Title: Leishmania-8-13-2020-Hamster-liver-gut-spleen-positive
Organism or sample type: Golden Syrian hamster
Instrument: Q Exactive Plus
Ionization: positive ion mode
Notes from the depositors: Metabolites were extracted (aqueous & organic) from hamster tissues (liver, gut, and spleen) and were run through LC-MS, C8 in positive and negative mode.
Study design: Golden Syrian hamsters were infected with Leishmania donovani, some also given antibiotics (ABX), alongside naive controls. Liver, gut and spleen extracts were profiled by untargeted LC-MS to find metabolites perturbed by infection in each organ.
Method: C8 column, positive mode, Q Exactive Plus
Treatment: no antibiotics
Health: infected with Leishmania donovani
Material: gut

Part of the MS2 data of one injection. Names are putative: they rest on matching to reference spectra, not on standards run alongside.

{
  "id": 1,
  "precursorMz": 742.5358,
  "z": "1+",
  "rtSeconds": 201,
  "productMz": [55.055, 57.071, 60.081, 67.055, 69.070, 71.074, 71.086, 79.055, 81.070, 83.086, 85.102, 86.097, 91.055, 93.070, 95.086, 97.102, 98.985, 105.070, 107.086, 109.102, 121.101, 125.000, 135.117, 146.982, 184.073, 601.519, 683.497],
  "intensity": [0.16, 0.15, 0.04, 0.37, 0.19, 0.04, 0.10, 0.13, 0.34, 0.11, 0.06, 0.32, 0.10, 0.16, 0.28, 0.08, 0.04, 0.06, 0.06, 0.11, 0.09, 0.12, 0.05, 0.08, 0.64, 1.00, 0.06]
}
Ion formula C41H77NO8P+; adduct and structure open. (p = 1.00).
Peaks: 601.519 C39H69O4+; 184.073 C5H15NO4P+; 135.117 C10H15+; 125.000 C2H6O4P+; 121.101 C9H13+; 109.102 C8H13+; 107.086 C8H11+; 105.070 C8H9+; 98.985 H4O4P+; 97.102 C7H13+; 95.086 C7H11+; 93.070 C7H9+; 91.055 C7H7+; 86.097 C5H12N+; 85.102 C6H13+; 83.086 C6H11+; 81.070 C6H9+; 79.055 C6H7+; 71.086 C5H11+; 69.070 C5H9+; 67.055 C5H7+; 60.081 C3H10N+; 57.071 C4H9+; 55.055 C4H7+

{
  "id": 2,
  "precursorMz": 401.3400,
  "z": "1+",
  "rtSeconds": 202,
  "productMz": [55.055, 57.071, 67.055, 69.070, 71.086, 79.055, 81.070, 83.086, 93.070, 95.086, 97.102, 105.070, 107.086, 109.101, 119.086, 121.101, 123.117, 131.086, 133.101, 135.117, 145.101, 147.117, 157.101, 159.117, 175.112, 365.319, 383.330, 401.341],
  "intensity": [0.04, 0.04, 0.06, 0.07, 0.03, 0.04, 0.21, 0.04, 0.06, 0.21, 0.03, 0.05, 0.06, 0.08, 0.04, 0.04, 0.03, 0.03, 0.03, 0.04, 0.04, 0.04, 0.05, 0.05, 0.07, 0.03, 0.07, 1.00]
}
Putatively 7-Oxocholesterol (C27H44O2, [M+H]+): C12(C)CCC3C(C(=O)C=C4CC(O)CCC43C)C1CCC2C(C)CCCC(C)C.
Peaks: 401.341 C27H45O2+ (precursor); 383.330 C27H43O+; 175.112 C12H15O+; 159.117 C12H15+; 157.101 C12H13+; 147.117 C11H15+; 145.101 C11H13+; 135.117 C10H15+; 133.101 C10H13+; 131.086 C10H11+; 123.117 C9H15+; 121.101 C9H13+; 119.086 C9H11+; 109.101 C8H13+; 107.086 C8H11+; 105.070 C8H9+; 97.102 C7H13+; 95.086 C7H11+; 93.070 C7H9+; 83.086 C6H11+; 81.070 C6H9+; 79.055 C6H7+; 71.086 C5H11+; 69.070 C5H9+; 67.055 C5H7+; 57.071 C4H9+; 55.055 C4H7+

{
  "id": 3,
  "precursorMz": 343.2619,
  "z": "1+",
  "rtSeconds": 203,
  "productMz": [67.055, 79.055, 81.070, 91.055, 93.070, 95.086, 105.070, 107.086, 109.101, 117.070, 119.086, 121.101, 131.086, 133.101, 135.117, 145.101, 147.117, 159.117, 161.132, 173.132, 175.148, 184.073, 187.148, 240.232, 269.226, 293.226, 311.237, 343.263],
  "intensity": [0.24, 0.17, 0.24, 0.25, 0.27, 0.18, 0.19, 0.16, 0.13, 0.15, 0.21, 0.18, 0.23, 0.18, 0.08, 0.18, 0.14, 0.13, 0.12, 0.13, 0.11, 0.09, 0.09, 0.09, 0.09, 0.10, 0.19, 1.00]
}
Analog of FA 22:6; mass difference +14.0157, +CH2. (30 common, 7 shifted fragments) Ion C23H35O2+, neutral C23H34O2. Probably one more CH2 (methylated form or homolog); the site is not known. The link is tentative.
Peaks: 343.263 C23H35O2+ (precursor); 311.237 C22H31O+; 293.226 C22H29+; 269.226 C20H29+; 187.148 C14H19+; 175.148 C13H19+; 173.132 C13H17+; 161.132 C12H17+; 159.117 C12H15+; 147.117 C11H15+; 145.101 C11H13+; 135.117 C10H15+; 133.101 C10H13+; 131.086 C10H11+; 121.101 C9H13+; 119.086 C9H11+; 117.070 C9H9+; 109.101 C8H13+; 107.086 C8H11+; 105.070 C8H9+; 95.086 C7H11+; 93.070 C7H9+; 91.055 C7H7+; 81.070 C6H9+; 79.055 C6H7+; 67.055 C5H7+

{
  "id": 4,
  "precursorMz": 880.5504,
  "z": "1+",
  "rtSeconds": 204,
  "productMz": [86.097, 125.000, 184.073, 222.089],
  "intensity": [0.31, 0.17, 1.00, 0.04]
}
Unknown.

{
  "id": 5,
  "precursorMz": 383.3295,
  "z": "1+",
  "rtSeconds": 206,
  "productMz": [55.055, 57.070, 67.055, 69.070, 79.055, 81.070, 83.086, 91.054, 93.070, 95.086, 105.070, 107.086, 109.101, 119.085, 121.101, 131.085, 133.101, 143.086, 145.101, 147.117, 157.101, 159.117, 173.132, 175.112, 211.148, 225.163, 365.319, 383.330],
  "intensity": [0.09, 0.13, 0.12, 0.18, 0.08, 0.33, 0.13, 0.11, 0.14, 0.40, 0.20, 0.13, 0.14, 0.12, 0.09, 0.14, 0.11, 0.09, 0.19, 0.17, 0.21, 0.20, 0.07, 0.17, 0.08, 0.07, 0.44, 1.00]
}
Ion formula C27H43O+; adduct and structure open. (p = 1.00).
Peaks: 383.330 C27H43O+ (precursor); 365.319 C27H41+; 225.163 C17H21+; 211.148 C16H19+; 175.112 C12H15O+; 173.132 C13H17+; 159.117 C12H15+; 157.101 C12H13+; 147.117 C11H15+; 145.101 C11H13+; 143.086 C11H11+; 133.101 C10H13+; 131.085 C10H11+; 121.101 C9H13+; 119.085 C9H11+; 109.101 C8H13+; 107.086 C8H11+; 105.070 C8H9+; 95.086 C7H11+; 93.070 C7H9+; 91.054 C7H7+; 83.086 C6H11+; 81.070 C6H9+; 79.055 C6H7+; 69.070 C5H9+; 67.055 C5H7+; 57.070 C4H9+; 55.055 C4H7+

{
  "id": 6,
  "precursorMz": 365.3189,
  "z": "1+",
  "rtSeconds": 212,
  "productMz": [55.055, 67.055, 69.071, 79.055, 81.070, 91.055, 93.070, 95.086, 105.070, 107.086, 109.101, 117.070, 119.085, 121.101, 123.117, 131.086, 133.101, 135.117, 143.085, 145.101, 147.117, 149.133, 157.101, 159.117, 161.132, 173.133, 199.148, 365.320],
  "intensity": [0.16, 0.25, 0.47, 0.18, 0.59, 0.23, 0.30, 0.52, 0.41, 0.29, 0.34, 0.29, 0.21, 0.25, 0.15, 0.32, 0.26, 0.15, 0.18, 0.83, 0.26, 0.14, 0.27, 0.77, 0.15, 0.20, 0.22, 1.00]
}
Ion formula C27H41+; adduct and structure open. Possibly formed in the source. (p = 0.99).
Peaks: 365.320 C27H41+ (precursor); 199.148 C15H19+; 173.133 C13H17+; 161.132 C12H17+; 159.117 C12H15+; 157.101 C12H13+; 149.133 C11H17+; 147.117 C11H15+; 145.101 C11H13+; 143.085 C11H11+; 135.117 C10H15+; 133.101 C10H13+; 131.086 C10H11+; 123.117 C9H15+; 121.101 C9H13+; 119.085 C9H11+; 117.070 C9H9+; 109.101 C8H13+; 107.086 C8H11+; 105.070 C8H9+; 95.086 C7H11+; 93.070 C7H9+; 91.055 C7H7+; 81.070 C6H9+; 79.055 C6H7+; 69.071 C5H9+; 67.055 C5H7+; 55.055 C4H7+

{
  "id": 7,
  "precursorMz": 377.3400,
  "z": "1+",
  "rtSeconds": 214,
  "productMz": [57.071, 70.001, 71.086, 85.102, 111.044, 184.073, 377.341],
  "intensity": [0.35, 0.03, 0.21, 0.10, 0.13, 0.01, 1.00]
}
Ion formula C25H45O2+; adduct and structure open. (p = 1.00).
Peaks: 377.341 C25H45O2+ (precursor); 111.044 C6H7O2+; 85.102 C6H13+; 71.086 C5H11+; 57.071 C4H9+

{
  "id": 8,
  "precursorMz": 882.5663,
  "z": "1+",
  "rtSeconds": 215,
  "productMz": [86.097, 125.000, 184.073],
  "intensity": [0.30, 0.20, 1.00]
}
Unassigned.

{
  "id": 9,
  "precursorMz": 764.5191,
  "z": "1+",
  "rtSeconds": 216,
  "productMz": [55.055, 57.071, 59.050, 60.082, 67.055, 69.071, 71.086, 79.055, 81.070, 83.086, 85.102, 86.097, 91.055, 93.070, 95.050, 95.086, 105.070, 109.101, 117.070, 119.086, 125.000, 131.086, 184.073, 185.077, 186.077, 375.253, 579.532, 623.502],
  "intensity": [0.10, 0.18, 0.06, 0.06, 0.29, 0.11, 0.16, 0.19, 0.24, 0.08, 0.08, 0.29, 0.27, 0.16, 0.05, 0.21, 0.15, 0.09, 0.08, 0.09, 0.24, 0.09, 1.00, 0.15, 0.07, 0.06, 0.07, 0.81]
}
Ion formula C41H76NNaO8P+; adduct and structure open. Another ion of the same compound would help confirm this. (p = 0.95).
Peaks: 623.502 C39H68NaO4+; 579.532 C35H72NaO4+; 131.086 C10H11+; 119.086 C9H11+; 117.070 C9H9+; 109.101 C8H13+; 105.070 C8H9+; 95.086 C7H11+; 95.050 C6H7O+; 93.070 C7H9+; 91.055 C7H7+; 86.097 C5H12N+; 85.102 C6H13+; 83.086 C6H11+; 81.070 C6H9+; 79.055 C6H7+; 71.086 C5H11+; 69.071 C5H9+; 67.055 C5H7+; 60.082 C3H10N+; 59.050 C3H7O+; 57.071 C4H9+; 55.055 C4H7+

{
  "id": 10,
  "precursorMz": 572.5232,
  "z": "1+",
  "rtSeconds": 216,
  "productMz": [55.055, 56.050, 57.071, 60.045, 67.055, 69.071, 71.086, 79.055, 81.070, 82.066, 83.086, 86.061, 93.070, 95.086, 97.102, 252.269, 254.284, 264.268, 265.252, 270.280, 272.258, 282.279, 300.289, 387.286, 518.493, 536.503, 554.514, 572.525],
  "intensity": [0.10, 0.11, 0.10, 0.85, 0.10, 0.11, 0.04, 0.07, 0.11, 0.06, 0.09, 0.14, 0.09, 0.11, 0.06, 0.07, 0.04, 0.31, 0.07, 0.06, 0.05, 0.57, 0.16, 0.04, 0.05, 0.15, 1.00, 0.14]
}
Ion C34H70NO5+, likely [M+H]+ of C34H69NO5; structure open. (p = 0.96).
Peaks: 572.525 C34H70NO5+ (precursor); 554.514 C34H68NO4+; 536.503 C34H66NO3+; 518.493 C34H64NO2+; 300.289 C18H38NO2+; 282.279 C18H36NO+; 272.258 C16H34NO2+; 270.280 C17H36NO+; 265.252 C18H33O+; 264.268 C18H34N+; 254.284 C17H36N+; 252.269 C17H34N+; 97.102 C7H13+; 95.086 C7H11+; 93.070 C7H9+; 86.061 C4H8NO+; 83.086 C6H11+; 82.066 C5H8N+; 81.070 C6H9+; 79.055 C6H7+; 71.086 C5H11+; 69.071 C5H9+; 67.055 C5H7+; 60.045 C2H6NO+; 57.071 C4H9+; 56.050 C3H6N+; 55.055 C4H7+

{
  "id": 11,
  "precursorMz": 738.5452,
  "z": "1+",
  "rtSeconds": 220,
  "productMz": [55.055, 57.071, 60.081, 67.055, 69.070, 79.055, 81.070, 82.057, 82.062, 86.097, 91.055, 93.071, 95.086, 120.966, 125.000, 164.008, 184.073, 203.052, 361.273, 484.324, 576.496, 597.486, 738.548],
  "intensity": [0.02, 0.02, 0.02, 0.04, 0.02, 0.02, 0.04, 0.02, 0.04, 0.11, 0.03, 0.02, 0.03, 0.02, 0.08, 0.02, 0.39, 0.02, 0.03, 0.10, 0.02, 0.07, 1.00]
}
[M+H]+ of PC O-34:5, C42H76NO7P (rule-based lipid annotation). Sum composition; the individual chains are not resolved.
Peaks: 738.548 C42H77NO7P+ (precursor); 597.486 C32H70O7P+; 361.273 C23H37O3+; 184.073 C5H15NO4P+; 125.000 C2H6O4P+; 95.086 C7H11+; 93.071 C7H9+; 91.055 C7H7+; 86.097 C5H12N+; 81.070 C6H9+; 79.055 C6H7+; 69.070 C5H9+; 67.055 C5H7+; 60.081 C3H10N+; 57.071 C4H9+; 55.055 C4H7+

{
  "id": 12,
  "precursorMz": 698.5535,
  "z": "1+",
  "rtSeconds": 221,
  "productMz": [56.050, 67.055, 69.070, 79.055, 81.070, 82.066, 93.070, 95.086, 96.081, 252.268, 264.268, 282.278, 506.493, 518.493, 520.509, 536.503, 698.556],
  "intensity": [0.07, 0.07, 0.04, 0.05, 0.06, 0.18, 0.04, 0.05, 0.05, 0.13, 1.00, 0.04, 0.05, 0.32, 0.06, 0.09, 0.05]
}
Head-group and chain ions give hexosylceramide: HexCer 18:1;O2/16:1, C40H75NO8, [M+H]+.
Peaks: 698.556 C40H76NO8+ (precursor); 536.503 C34H66NO3+; 520.509 C34H66NO2+; 518.493 C34H64NO2+; 506.493 C33H64NO2+; 264.268 C18H34N+; 252.268 C17H34N+; 96.081 C6H10N+; 95.086 C7H11+; 93.070 C7H9+; 82.066 C5H8N+; 81.070 C6H9+; 79.055 C6H7+; 69.070 C5H9+; 67.055 C5H7+; 56.050 C3H6N+

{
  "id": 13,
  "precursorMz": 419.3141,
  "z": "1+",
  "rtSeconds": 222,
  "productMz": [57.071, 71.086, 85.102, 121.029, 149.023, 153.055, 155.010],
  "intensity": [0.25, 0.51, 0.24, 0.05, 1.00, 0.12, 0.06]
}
Level 2: Diisononyl phthalate | C26H42O4 | [M+H]+ | CC(C)CCCCCCOC(=O)c1ccccc1C(=O)OCCCCCCC(C)C The isomer Maxacalcitol (C=C1C(=CC=C2CCCC3(C)C2CCC3C(C)OCCC(C)(C)O)CC(O)CC1O) fits about as well.
Peaks: 149.023 C8H5O3+; 121.029 C7H5O2+; 85.102 C6H13+; 71.086 C5H11+; 57.071 C4H9+

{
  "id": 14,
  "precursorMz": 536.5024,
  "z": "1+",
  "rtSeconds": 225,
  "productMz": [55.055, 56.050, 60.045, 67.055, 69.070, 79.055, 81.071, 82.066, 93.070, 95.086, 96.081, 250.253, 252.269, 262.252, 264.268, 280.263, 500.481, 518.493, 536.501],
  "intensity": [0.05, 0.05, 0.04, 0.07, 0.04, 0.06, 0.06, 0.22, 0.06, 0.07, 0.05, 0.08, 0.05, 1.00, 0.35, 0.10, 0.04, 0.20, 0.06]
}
Level 3: Cer 34:2;O2 | C34H65NO3 | [M+H]+.
Peaks: 536.501 C34H66NO3+ (precursor); 518.493 C34H64NO2+; 500.481 C34H62NO+; 280.263 C18H34NO+; 264.268 C18H34N+; 262.252 C18H32N+; 252.269 C17H34N+; 250.253 C17H32N+; 96.081 C6H10N+; 95.086 C7H11+; 93.070 C7H9+; 82.066 C5H8N+; 81.071 C6H9+; 79.055 C6H7+; 69.070 C5H9+; 67.055 C5H7+; 60.045 C2H6NO+; 56.050 C3H6N+; 55.055 C4H7+

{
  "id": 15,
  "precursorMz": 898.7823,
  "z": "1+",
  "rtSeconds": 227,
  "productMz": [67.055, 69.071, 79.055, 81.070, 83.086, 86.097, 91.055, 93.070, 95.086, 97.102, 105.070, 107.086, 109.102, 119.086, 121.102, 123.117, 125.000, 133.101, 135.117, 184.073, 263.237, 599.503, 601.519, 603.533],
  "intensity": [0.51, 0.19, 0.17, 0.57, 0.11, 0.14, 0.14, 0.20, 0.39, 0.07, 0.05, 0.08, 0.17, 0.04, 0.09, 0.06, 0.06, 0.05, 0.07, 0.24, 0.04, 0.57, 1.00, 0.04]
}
Ion formula C57H104NO6+; adduct and structure open. (p = 1.00).
Peaks: 601.519 C39H69O4+; 599.503 C39H67O4+; 263.237 C18H31O+; 184.073 C9H12O4+•; 135.117 C10H15+; 133.101 C10H13+; 123.117 C9H15+; 121.102 C9H13+; 119.086 C9H11+; 109.102 C8H13+; 107.086 C8H11+; 105.070 C8H9+; 97.102 C7H13+; 95.086 C7H11+; 93.070 C7H9+; 91.055 C7H7+; 83.086 C6H11+; 81.070 C6H9+; 79.055 C6H7+; 69.071 C5H9+; 67.055 C5H7+

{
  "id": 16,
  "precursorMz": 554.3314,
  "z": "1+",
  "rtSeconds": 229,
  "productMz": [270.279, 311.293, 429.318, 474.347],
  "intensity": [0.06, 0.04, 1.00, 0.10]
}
Not annotated.

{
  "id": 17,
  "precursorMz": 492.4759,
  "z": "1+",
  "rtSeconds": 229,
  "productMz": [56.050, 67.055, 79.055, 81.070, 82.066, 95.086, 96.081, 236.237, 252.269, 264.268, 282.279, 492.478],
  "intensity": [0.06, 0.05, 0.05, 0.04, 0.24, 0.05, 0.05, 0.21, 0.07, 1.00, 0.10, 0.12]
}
Ion formula C32H62NO2+; adduct and structure open. Likely class: Sphingolipids. (p = 1.00).
Peaks: 492.478 C32H62NO2+ (precursor); 282.279 C18H36NO+; 264.268 C18H34N+; 252.269 C17H34N+; 236.237 C16H30N+; 96.081 C6H10N+; 95.086 C7H11+; 82.066 C5H8N+; 81.070 C6H9+; 79.055 C6H7+; 67.055 C5H7+; 56.050 C3H6N+

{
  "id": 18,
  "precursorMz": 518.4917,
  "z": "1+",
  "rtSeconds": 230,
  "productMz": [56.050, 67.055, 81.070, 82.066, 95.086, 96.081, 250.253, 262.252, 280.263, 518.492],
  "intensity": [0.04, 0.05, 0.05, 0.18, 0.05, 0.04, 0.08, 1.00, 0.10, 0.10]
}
Ion formula C34H64NO2+; adduct and structure open. Likely class: Sphingolipids. (p = 1.00).
Peaks: 518.492 C34H64NO2+ (precursor); 280.263 C18H34NO+; 262.252 C18H32N+; 250.253 C17H32N+; 96.081 C6H10N+; 95.086 C7H11+; 82.066 C5H8N+; 81.070 C6H9+; 67.055 C5H7+; 56.050 C3H6N+

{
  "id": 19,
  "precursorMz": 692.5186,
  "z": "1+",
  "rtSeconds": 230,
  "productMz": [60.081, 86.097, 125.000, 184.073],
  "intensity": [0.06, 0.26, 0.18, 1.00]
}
Lipid: PC 29:0 (C37H74NO8P, [M+H]+).
Peaks: 184.073 C5H15NO4P+; 125.000 C2H6O4P+; 86.097 C5H12N+; 60.081 C3H10N+

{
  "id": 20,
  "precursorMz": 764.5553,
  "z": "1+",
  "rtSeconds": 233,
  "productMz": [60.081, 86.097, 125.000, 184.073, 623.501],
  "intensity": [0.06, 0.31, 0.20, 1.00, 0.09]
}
Level 3: PC O-36:6 | C44H78NO7P | [M+H]+. Only the total of carbons and double bonds is known.
Peaks: 623.501 C34H72O7P+; 184.073 C5H15NO4P+; 125.000 C2H6O4P+; 86.097 C5H12N+; 60.081 C3H10N+
